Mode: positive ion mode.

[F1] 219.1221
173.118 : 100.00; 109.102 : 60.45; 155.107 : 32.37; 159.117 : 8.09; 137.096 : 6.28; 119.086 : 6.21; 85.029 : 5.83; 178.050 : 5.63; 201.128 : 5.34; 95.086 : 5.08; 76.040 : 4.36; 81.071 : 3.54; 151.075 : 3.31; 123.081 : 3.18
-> Ion C10H19O5+, likely [M+H]+ of C10H18O5; structure open. RT = 249 s.
Possible structures for C10H18O5 [M+H]+ (probability): 0.44 2-Hydroxydecanedioic acid, O=C(O)CCCCCCCC(O)C(=O)O | 0.56 something else
Annotated peaks: 85.029 C4H5O2+ | 95.086 C7H11+ | 109.102 C8H13+ | 119.086 C9H11+ | 137.096 C9H13O+ (loss of CH6O4) | 155.107 C9H15O2+ (loss of CH2O2 + H2O) | 173.118 C9H17O3+ (loss of CH2O2)

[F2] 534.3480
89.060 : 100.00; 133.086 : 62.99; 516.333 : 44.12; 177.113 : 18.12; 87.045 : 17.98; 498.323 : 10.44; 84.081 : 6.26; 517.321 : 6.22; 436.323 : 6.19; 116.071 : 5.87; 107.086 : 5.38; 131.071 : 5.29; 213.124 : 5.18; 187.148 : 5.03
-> Ion C23H52NO12+, likely [M+NH4]+ of C23H48O12; structure open. RT = 249 s.
Possible structures for C23H48O12 [M+NH4]+ (probability): 0.30 CC(O)COCCOCCOCCOCCOCCOCCOCCOCCOCCOCCO | 0.28 COCCOCCOCCOCCOCCOCCOCCOCCOCCOCCOCCO | 0.12 OCCCOCCOCCOCCOCCOCCOCCOCCOCCOCCOCCO | 0.03 CC(CO)OCCOCCOCCOCCOCCOCCOCCOCCOCCOCCO (in silico) | 0.27 something else
Annotated peaks: 87.045 C4H7O2+ | 89.060 C4H9O2+ | 107.086 C8H11+ | 131.071 C6H11O3+ | 133.086 C6H13O3+ | 177.113 C8H17O4+ | 187.148 C14H19+ | 517.321 C23H49O12+ (loss of NH3)

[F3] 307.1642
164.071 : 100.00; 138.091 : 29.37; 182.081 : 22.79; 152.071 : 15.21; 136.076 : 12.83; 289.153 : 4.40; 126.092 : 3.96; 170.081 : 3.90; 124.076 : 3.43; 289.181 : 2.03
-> Composition C16H23N2O4+; not identified further. RT = 260 s.
Annotated peaks: 136.076 C8H10NO+ | 138.091 C8H12NO+ | 152.071 C8H10NO2+ | 164.071 C9H10NO2+ | 182.081 C9H12NO3+

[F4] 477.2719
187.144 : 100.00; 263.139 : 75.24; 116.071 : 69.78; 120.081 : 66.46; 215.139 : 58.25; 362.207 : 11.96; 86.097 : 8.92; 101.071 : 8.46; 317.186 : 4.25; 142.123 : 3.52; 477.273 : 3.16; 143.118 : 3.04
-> Ion C24H37N4O6+, likely [M+H]+ of C24H36N4O6; structure open. Likely class: Polypeptides. RT = 260 s.
Possible structures for C24H36N4O6 [M+H]+ (probability): 0.19 CCC(C)C(NC(=O)C(N)C(C)O)C(=O)NC(Cc1ccccc1)C(=O)N1CCCC1C(=O)O (in silico) | 0.03 CC(C)CC(NC(=O)C(N)C(C)O)C(=O)NC(Cc1ccccc1)C(=O)N1CCCC1C(=O)O (in silico) | 0.78 something else
Annotated peaks: 86.097 C5H12N+ | 101.071 C4H9N2O+ | 116.071 C5H10NO2+ | 120.081 C8H10N+ | 187.144 C9H19N2O2+ | 215.139 C10H19N2O3+ | 263.139 C14H19N2O3+ | 317.186 C18H25N2O3+ | 362.207 C19H28N3O4+ | 477.273 C24H37N4O6+ precursor

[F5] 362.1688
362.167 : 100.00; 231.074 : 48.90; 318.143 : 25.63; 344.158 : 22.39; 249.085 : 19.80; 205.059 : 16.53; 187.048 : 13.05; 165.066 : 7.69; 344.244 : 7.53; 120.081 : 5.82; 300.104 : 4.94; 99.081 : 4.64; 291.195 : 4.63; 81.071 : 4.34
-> Ion C16H25N3NaO5+, likely [M+Na]+ of C16H25N3O5; structure open. RT = 267 s.
Annotated peaks: 81.071 C6H9+ | 99.081 C6H11O+ | 120.081 C8H10N+ | 165.066 C8H9N2O2+ | 187.048 C8H8N2NaO2+ | 205.059 C8H10N2NaO3+ | 231.074 C10H12N2NaO3+ | 249.085 C10H14N2NaO4+ | 318.143 C14H21N3NaO4+ (loss of C2H4O) | 344.158 C16H23N3NaO4+ (loss of H2O) | 362.167 C16H25N3NaO5+ precursor

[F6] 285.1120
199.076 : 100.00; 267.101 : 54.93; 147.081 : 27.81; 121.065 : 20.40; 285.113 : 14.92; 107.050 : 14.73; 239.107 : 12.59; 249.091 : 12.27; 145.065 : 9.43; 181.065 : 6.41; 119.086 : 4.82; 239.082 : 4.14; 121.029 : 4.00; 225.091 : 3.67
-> Composition C17H17O4+; not identified further. RT = 268 s.
Annotated peaks: 107.050 C7H7O+ | 119.086 C9H11+ | 121.065 C8H9O+ | 145.065 C10H9O+ | 147.081 C10H11O+ | 181.065 C13H9O+ | 199.076 C13H11O2+ (loss of C4H6O2) | 239.107 C16H15O2+ (loss of CH2O2) | 249.091 C17H13O2+ (loss of 2 H2O) | 267.101 C17H15O3+ (loss of H2O) | 285.113 C17H17O4+ precursor

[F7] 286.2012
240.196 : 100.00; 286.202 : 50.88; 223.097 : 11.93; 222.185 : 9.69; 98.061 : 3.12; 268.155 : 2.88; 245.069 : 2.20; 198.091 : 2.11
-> Composition C15H28NO4+; not identified further. RT = 272 s.
Annotated peaks: 222.185 C14H24NO+ (loss of CH2O2 + H2O) | 240.196 C14H26NO2+ (loss of CH2O2) | 286.202 C15H28NO4+ precursor

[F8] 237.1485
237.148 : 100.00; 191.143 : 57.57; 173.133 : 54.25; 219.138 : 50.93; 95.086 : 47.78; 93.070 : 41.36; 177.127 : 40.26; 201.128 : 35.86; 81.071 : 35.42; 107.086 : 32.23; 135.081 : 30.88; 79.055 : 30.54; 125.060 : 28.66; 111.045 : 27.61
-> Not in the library, but it fragments like Rupestonic acid (C=C(C(=O)O)C1CCC(C)C2CC(=O)C(C)=C2C1) offset by -12.0000 = -C. Likely C14H20O3, observed as [M+H]+. The scaffold is a hypothesis. RT = 273 s.
Annotated peaks: 79.055 C6H7+ | 81.071 C6H9+ | 93.070 C7H9+ | 95.086 C7H11+ | 107.086 C8H11+ | 111.045 C6H7O2+ | 135.081 C9H11O+ | 173.133 C13H17+ (loss of CH2O2 + H2O) | 177.127 C12H17O+ (loss of C2H4O2) | 191.143 C13H19O+ (loss of CH2O2) | 201.128 C14H17O+ (loss of 2 H2O) | 219.138 C14H19O2+ (loss of H2O) | 237.148 C14H21O3+ precursor

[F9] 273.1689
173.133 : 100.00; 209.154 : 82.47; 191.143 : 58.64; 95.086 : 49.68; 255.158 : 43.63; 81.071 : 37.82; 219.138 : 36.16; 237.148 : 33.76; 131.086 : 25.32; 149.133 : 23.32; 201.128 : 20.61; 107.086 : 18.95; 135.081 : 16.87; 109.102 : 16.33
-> Ion C14H25O5+, likely [M+H]+ of C14H24O5; structure open. RT = 274 s.
Annotated peaks: 81.071 C6H9+ | 95.086 C7H11+ | 107.086 C8H11+ | 109.102 C8H13+ | 131.086 C10H11+ | 135.081 C9H11O+ | 149.133 C11H17+ | 173.133 C13H17+ | 191.143 C13H19O+ (loss of CH6O4) | 201.128 C14H17O+ (loss of H8O4) | 209.154 C13H21O2+ (loss of CH2O2 + H2O) | 219.138 C14H19O2+ (loss of 3 H2O) | 237.148 C14H21O3+ (loss of 2 H2O)

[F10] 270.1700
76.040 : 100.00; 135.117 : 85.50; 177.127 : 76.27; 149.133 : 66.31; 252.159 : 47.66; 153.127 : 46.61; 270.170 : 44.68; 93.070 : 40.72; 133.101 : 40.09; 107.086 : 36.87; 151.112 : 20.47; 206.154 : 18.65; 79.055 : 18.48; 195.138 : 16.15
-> Ion C14H24NO4+, likely [M+H]+ of C14H23NO4; structure open. Likely class: Carboxylic acids and derivatives. RT = 277 s.
Possible structures for C14H23NO4 [M+H]+ (probability): 0.12 CCCCCC1C(=O)CCC1CC(=O)NCC(=O)O (in silico) | 0.88 something else
Annotated peaks: 76.040 C2H6NO2+ | 79.055 C6H7+ | 93.070 C7H9+ | 107.086 C8H11+ | 133.101 C10H13+ | 135.117 C10H15+ | 149.133 C11H17+ | 151.112 C10H15O+ | 153.127 C10H17O+ | 177.127 C12H17O+ (loss of C2H7NO3) | 195.138 C12H19O2+ (loss of C2H5NO2) | 206.154 C13H20NO+ (loss of CH2O2 + H2O) | 252.159 C14H22NO3+ (loss of H2O) | 270.170 C14H24NO4+ precursor

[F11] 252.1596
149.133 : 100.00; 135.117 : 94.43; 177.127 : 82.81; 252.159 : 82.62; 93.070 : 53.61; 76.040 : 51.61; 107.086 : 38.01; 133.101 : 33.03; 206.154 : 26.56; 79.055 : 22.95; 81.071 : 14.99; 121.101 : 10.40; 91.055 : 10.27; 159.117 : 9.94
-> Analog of *N=CC(=O)O with * = one 8:1 acyl chain; mass difference +54.0470, +C4H6. Likely C14H21NO3, observed as [M+H]+. Treat the relationship as a lead only. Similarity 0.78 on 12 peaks. Co-elutes with F10, which gives this ion as a fragment: possibly formed in the source. RT = 277 s.
Annotated peaks: 76.040 C2H6NO2+ | 79.055 C6H7+ | 81.071 C6H9+ | 93.070 C7H9+ | 107.086 C8H11+ | 121.101 C9H13+ | 133.101 C10H13+ | 135.117 C10H15+ | 149.133 C11H17+ | 159.117 C12H15+ (loss of C2H7NO3) | 177.127 C12H17O+ (loss of C2H5NO2) | 206.154 C13H20NO+ (loss of CH2O2) | 252.159 C14H22NO3+ precursor

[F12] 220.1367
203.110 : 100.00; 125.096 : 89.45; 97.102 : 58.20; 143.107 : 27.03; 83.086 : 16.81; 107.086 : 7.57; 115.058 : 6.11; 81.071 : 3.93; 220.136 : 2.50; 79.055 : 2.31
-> Composition C10H22NO2S+; not identified further. RT = 278 s.
Annotated peaks: 83.086 C6H11+ | 97.102 C7H13+ | 107.086 C8H11+ | 115.058 C6H11S+ | 125.096 C8H13O+ (loss of C2H9NOS) | 143.107 C8H15O2+ (loss of C2H7NS) | 203.110 C10H19O2S+ (loss of NH3) | 220.136 C10H22NO2S+ precursor

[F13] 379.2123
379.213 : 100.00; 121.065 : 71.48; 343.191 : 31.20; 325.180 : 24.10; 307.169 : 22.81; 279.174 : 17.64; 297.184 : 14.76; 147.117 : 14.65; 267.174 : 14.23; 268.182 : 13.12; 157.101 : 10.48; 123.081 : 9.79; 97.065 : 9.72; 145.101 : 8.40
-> Ion C21H31O6+, likely [M+H]+ of C21H30O6; structure open. RT = 279 s.
Possible structures for C21H30O6 [M+H]+ (probability): 0.15 CC12CCC(=O)C=C1CCC1C2C(O)CC2(C)C1CCC2(O)C(=O)C(O)O | 0.08 18-hydroxycortisol, CC12CCC(=O)C=C1CCC1C2C(O)CC2(CO)C1CCC2(O)C(=O)CO | 0.05 CC12CCC(=O)C=C1CC(O)C1C2C(O)CC2(C)C1CCC2(O)C(=O)CO | 0.05 CC12CCC(=O)C=C1CCC1C2C(O)CC23COC(O)(CO)C2(O)CCC13 | 0.04 CC12CCC(=O)C=C1CCC1C2C(O)CC2(C)C(O)(C(=O)CO)CCC12O | 0.63 something else
Annotated peaks: 97.065 C6H9O+ | 121.065 C8H9O+ | 123.081 C8H11O+ | 145.101 C11H13+ | 147.117 C11H15+ | 157.101 C12H13+ | 267.174 C19H23O+ | 268.182 C19H24O+• | 279.174 C20H23O+ | 297.184 C20H25O2+ (loss of CH6O4) | 307.169 C21H23O2+ (loss of H8O4) | 325.180 C21H25O3+ (loss of 3 H2O) | 343.191 C21H27O4+ (loss of 2 H2O) | 379.213 C21H31O6+ precursor

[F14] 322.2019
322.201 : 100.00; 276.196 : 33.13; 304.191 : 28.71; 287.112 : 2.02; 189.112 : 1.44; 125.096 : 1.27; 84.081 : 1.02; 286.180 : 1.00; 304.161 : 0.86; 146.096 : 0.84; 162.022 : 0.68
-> Composition C18H28NO4+; not identified further. RT = 279 s.
Annotated peaks: 189.112 C9H17O4+ | 276.196 C17H26NO2+ (loss of CH2O2) | 304.191 C18H26NO3+ (loss of H2O) | 322.201 C18H28NO4+ precursor

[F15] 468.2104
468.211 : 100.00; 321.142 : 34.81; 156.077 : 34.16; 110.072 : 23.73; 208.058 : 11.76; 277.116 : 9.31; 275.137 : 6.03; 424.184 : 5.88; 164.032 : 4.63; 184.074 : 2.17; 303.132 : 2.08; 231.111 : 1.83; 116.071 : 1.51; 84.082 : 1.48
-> Not annotated. RT = 283 s

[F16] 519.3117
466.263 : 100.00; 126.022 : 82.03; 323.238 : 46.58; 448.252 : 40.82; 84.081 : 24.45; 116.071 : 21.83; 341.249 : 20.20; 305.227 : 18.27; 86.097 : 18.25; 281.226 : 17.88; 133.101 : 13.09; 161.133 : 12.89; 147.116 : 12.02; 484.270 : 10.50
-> Ion C25H47N2O7S+, likely [M+NH4]+ of C25H43NO7S; structure open. Likely class: Steroids and steroid derivatives. RT = 287 s.
Possible structures for C25H43NO7S [M+NH4]+ (probability): 0.16 CC(CC(=O)NCCS(=O)(=O)O)C1CCC2C3C(O)CC4CC(O)CCC4(C)C3CC(O)C12C | 0.12 CC(CC(=O)NCCS(=O)(=O)O)C1CCC2C3C(O)C(O)C4CC(O)CCC4(C)C3CCC12C (in silico) | 0.04 CC12CCC(O)CC1CC(O)C1C2CC(O)C2(C)C(CCCC(=O)NCCS(=O)(=O)O)CCC12 | 0.68 something else
Annotated peaks: 84.081 C5H10N+ | 86.097 C5H12N+ | 116.071 C5H10NO2+ | 126.022 C2H8NO3S+ | 133.101 C10H13+ | 147.116 C11H15+ | 161.133 C12H17+ | 281.226 C21H29+ | 341.249 C23H33O2+ | 448.252 C25H38NO4S+ (loss of H9NO3) | 466.263 C25H40NO5S+ (loss of 2 H2O + NH3)

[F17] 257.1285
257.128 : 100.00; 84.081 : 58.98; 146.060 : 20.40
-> Composition C15H17N2O2+; not identified further. RT = 290 s.
Annotated peaks: 84.081 C5H10N+ | 146.060 C9H8NO+ | 257.128 C15H17N2O2+ precursor

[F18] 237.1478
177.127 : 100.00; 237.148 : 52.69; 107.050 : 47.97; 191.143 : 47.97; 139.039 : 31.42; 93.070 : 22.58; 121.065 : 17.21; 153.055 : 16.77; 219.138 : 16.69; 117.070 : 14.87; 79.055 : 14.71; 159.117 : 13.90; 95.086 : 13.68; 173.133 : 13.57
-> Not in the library, but it fragments like 3a-hydroxy-3,5a,9-trimethyl-2H,3H,3aH,4H,5H,5aH,6H,7H,8H,9bH-naphtho[1,2-b]furan-2-one (CC1=C2C3OC(=O)C(C)C3(O)CCC2(C)CCC1) offset by -14.0157 = -CH2. Likely C14H20O3, observed as [M+H]+. The scaffold is a hypothesis. RT = 298 s.
Annotated peaks: 79.055 C6H7+ | 93.070 C7H9+ | 95.086 C7H11+ | 107.050 C7H7O+ | 117.070 C9H9+ | 121.065 C8H9O+ | 159.117 C12H15+ (loss of C2H6O3) | 173.133 C13H17+ (loss of CH2O2 + H2O) | 177.127 C12H17O+ (loss of C2H4O2) | 191.143 C13H19O+ (loss of CH2O2) | 219.138 C14H19O2+ (loss of H2O) | 237.148 C14H21O3+ precursor

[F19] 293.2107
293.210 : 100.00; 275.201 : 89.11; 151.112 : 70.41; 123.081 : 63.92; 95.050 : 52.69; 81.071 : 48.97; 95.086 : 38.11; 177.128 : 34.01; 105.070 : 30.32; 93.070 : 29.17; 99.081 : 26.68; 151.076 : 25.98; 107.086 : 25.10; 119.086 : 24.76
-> Unknown. RT = 302 s

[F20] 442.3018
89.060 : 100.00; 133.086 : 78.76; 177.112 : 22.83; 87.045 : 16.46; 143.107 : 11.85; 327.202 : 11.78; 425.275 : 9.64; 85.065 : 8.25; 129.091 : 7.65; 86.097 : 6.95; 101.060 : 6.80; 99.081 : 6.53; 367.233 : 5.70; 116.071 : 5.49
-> Level 4: C20H44NO9+. RT = 302 s.
Annotated peaks: 85.065 C5H9O+ | 87.045 C4H7O2+ | 89.060 C4H9O2+ | 99.081 C6H11O+ | 101.060 C5H9O2+ | 129.091 C7H13O2+ | 133.086 C6H13O3+ | 143.107 C8H15O2+ | 177.112 C8H17O4+ | 327.202 C14H31O8+ | 367.233 C17H35O8+ (loss of C3H9NO) | 425.275 C20H41O9+ (loss of NH3)

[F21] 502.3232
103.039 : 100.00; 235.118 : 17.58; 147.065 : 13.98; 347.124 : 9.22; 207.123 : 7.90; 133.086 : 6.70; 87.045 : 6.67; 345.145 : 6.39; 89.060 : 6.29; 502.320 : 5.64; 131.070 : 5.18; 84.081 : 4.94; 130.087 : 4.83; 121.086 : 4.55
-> Ion C22H48NO11+, likely [M+NH4]+ of C22H44O11; structure open. RT = 304 s.
Possible structures for C22H44O11 [M+NH4]+ (probability): 0.34 CC(C)(C)OC(=O)COCCOCCOCCOCCOCCOCCOCCOCCO | 0.06 COCCOCCOCCOCCOCCOCCOCCOCCOCC(=O)OC(C)C (in silico) | 0.60 something else
Annotated peaks: 87.045 C4H7O2+ | 89.060 C4H9O2+ | 103.039 C4H7O3+ | 121.086 C5H13O3+ | 131.070 C6H11O3+ | 133.086 C6H13O3+ | 147.065 C6H11O4+ | 207.123 C9H19O5+ | 235.118 C10H19O6+ | 502.320 C22H48NO11+ precursor

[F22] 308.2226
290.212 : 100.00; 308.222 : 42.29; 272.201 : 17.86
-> Ion C18H30NO3+, likely [M+H]+ of C18H29NO3; structure open. RT = 315 s.
Annotated peaks: 272.201 C18H26NO+ (loss of 2 H2O) | 290.212 C18H28NO2+ (loss of H2O) | 308.222 C18H30NO3+ precursor

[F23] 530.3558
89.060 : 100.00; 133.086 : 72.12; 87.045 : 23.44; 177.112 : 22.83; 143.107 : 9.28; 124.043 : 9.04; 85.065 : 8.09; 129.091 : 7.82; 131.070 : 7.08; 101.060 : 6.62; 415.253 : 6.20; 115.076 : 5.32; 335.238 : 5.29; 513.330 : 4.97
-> Ion C24H52NO11+, likely [M+NH4]+ of C24H48O11; structure open. Likely class: Organooxygen compounds. RT = 318 s.
Annotated peaks: 85.065 C5H9O+ | 87.045 C4H7O2+ | 89.060 C4H9O2+ | 101.060 C5H9O2+ | 115.076 C6H11O2+ | 129.091 C7H13O2+ | 131.070 C6H11O3+ | 133.086 C6H13O3+ | 143.107 C8H15O2+ | 177.112 C8H17O4+ | 415.253 C18H39O10+ | 513.330 C24H49O11+ (loss of NH3)

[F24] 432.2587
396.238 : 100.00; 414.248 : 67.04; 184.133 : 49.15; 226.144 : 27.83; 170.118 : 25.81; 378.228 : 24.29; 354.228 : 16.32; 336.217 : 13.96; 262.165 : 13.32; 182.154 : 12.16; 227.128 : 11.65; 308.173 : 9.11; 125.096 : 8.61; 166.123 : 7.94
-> Formula C21H37NO8 ([M+H]+), rings plus double bonds: 4. No structure assigned. RT = 321 s.
Annotated peaks: 125.096 C8H13O+ | 166.123 C10H16NO+ | 170.118 C9H16NO2+ | 182.154 C11H20NO+ | 184.133 C10H18NO2+ | 226.144 C12H20NO3+ | 227.128 C12H19O4+ | 262.165 C12H24NO5+ | 336.217 C19H30NO4+ (loss of C2H8O4) | 354.228 C19H32NO5+ (loss of C2H6O3) | 378.228 C21H32NO5+ (loss of 3 H2O) | 396.238 C21H34NO6+ (loss of 2 H2O) | 414.248 C21H36NO7+ (loss of H2O)

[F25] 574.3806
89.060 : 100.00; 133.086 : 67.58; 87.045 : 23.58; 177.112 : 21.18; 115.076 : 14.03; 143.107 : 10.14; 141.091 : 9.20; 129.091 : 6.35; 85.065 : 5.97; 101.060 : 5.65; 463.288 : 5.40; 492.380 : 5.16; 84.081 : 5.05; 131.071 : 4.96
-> Ion C26H56NO12+, likely [M+NH4]+ of C26H52O12; structure open. RT = 325 s.
Annotated peaks: 85.065 C5H9O+ | 87.045 C4H7O2+ | 89.060 C4H9O2+ | 101.060 C5H9O2+ | 115.076 C6H11O2+ | 129.091 C7H13O2+ | 131.071 C6H11O3+ | 133.086 C6H13O3+ | 141.091 C8H13O2+ | 143.107 C8H15O2+ | 177.112 C8H17O4+

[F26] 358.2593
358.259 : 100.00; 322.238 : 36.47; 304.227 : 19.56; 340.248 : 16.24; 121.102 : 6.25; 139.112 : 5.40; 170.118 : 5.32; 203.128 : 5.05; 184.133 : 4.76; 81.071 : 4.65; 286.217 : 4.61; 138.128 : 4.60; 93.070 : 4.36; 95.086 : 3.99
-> Ion C19H36NO5+, likely [M+H]+ of C19H35NO5; structure open. RT = 326 s.
Annotated peaks: 81.071 C6H9+ | 93.070 C7H9+ | 95.086 C7H11+ | 121.102 C9H13+ | 138.128 C9H16N+ | 139.112 C9H15O+ | 170.118 C9H16NO2+ | 184.133 C10H18NO2+ | 203.128 C10H19O4+ | 286.217 C19H28NO+ (loss of H8O4) | 304.227 C19H30NO2+ (loss of 3 H2O) | 322.238 C19H32NO3+ (loss of 2 H2O) | 340.248 C19H34NO4+ (loss of H2O) | 358.259 C19H36NO5+ precursor

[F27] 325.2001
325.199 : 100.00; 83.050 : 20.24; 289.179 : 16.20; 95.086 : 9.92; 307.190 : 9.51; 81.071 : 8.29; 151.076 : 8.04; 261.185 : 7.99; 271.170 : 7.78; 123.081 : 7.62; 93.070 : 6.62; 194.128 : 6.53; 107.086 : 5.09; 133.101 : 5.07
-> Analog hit: FA 18:2;O3 | [M+H-H2O]+ | delta +13.9793 | +O -H2. That gives C18H29O5+. Treat the relationship as a lead only. RT = 330 s.
Annotated peaks: 81.071 C6H9+ | 83.050 C5H7O+ | 93.070 C7H9+ | 95.086 C7H11+ | 107.086 C8H11+ | 123.081 C8H11O+ | 133.101 C10H13+ | 151.076 C9H11O2+ | 271.170 C18H23O2+ (loss of 3 H2O) | 289.179 C18H25O3+ (loss of 2 H2O) | 307.190 C18H27O4+ (loss of H2O) | 325.199 C18H29O5+ precursor

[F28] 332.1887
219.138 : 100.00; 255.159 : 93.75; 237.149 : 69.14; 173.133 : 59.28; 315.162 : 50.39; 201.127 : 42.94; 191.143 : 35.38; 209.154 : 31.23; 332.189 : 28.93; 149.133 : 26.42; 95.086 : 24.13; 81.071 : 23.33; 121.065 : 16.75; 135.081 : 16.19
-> Composition C16H30NO4S+; not identified further. RT = 333 s.
Annotated peaks: 81.071 C6H9+ | 95.086 C7H11+ | 121.065 C8H9O+ | 135.081 C9H11O+ | 149.133 C11H17+ | 173.133 C13H17+ | 191.143 C13H19O+ | 201.127 C14H17O+ | 209.154 C13H21O2+ | 219.138 C14H19O2+ | 237.149 C14H21O3+ (loss of C2H9NOS) | 255.159 C14H23O4+ (loss of C2H7NS) | 315.162 C16H27O4S+ (loss of NH3) | 332.189 C16H30NO4S+ precursor

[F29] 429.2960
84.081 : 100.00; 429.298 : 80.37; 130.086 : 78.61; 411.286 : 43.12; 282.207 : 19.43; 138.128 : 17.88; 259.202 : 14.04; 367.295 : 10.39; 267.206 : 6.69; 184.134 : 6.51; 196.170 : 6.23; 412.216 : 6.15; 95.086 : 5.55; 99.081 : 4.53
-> Ion formula probably C22H41N2O6+. Another ion of the same compound would help confirm this. RT = 339 s.
Annotated peaks: 84.081 C5H10N+ | 95.086 C7H11+ | 99.081 C6H11O+ | 130.086 C6H12NO2+ | 138.128 C9H16N+ | 184.134 C10H18NO2+ | 196.170 C12H22NO+ | 259.202 C13H27N2O3+ | 267.206 C15H27N2O2+ | 282.207 C16H28NO3+ | 367.295 C21H39N2O3+ (loss of CH2O3) | 411.286 C22H39N2O5+ (loss of H2O) | 429.298 C22H41N2O6+ precursor

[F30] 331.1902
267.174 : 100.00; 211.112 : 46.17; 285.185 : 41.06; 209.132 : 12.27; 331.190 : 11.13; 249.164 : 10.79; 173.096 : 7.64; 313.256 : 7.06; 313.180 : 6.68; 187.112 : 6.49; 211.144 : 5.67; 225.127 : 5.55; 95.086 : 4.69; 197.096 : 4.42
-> Composition C20H27O4+; not identified further. RT = 344 s.
Annotated peaks: 95.086 C7H11+ | 173.096 C12H13O+ | 187.112 C13H15O+ | 197.096 C14H13O+ | 209.132 C16H17+ | 211.112 C15H15O+ | 225.127 C16H17O+ | 249.164 C19H21+ (loss of CH6O4) | 267.174 C19H23O+ (loss of CH2O2 + H2O) | 285.185 C19H25O2+ (loss of CH2O2) | 313.180 C20H25O3+ (loss of H2O) | 331.190 C20H27O4+ precursor

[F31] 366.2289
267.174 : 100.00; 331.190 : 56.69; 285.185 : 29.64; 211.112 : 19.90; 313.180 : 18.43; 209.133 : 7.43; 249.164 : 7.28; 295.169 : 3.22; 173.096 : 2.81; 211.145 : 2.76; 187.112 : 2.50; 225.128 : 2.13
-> Ion C20H32NO5+, likely [M+NH4]+ of C20H28O5; structure open. RT = 344 s.
Annotated peaks: 249.164 C19H21+ | 267.174 C19H23O+ (loss of CH9NO4) | 285.185 C19H25O2+ (loss of CH7NO3) | 313.180 C20H25O3+ (loss of 2 H2O + NH3) | 331.190 C20H27O4+ (loss of H2O + NH3)

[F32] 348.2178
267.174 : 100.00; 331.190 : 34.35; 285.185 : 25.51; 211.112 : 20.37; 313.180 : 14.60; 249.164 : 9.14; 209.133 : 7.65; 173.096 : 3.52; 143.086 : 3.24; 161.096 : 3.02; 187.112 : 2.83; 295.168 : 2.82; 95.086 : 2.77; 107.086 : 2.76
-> Ion C20H30NO4+, likely [M+NH4]+ of C20H26O4; structure open. RT = 345 s.
Possible structures for C20H26O4 [M+NH4]+ (probability): 0.07 C=C(CO)c1ccc2c(c1)C(O)CC1C(C)(C(=O)O)CCCC21C | 0.03 15-Hydroxy-7-oxodehydroabietic acid, CC(C)(O)c1ccc2c(c1)C(=O)CC1C(C)(C(=O)O)CCCC21C | 0.90 something else
Annotated peaks: 249.164 C19H21+ (loss of CH9NO4) | 267.174 C19H23O+ (loss of CH7NO3) | 285.185 C19H25O2+ (loss of CH5NO2) | 313.180 C20H25O3+ (loss of H2O + NH3) | 331.190 C20H27O4+ (loss of NH3)

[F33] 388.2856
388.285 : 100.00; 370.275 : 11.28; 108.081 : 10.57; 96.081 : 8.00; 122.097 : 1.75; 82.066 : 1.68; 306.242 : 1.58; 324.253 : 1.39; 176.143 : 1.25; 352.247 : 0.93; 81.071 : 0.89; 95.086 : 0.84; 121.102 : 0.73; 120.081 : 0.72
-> Ion C24H38NO3+, likely [M+H]+ of C24H37NO3; structure open. RT = 345 s.
Annotated peaks: 81.071 C6H9+ | 82.066 C5H8N+ | 95.086 C7H11+ | 96.081 C6H10N+ | 108.081 C7H10N+ | 120.081 C8H10N+ | 121.102 C9H13+ | 122.097 C8H12N+ | 176.143 C12H18N+ | 306.242 C19H32NO2+ (loss of C5H6O) | 324.253 C19H34NO3+ (loss of C5H4) | 370.275 C24H36NO2+ (loss of H2O) | 388.285 C24H38NO3+ precursor

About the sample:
Sample origin: Mus musculus
MS platform: Q Exactive
Preparation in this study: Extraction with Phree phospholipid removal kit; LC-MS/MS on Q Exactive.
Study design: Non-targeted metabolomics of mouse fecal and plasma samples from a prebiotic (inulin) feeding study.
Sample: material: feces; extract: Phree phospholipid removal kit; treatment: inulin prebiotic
Project: Plasma and Fecal Samples
Keywords: metabolomics, plasma
Accession: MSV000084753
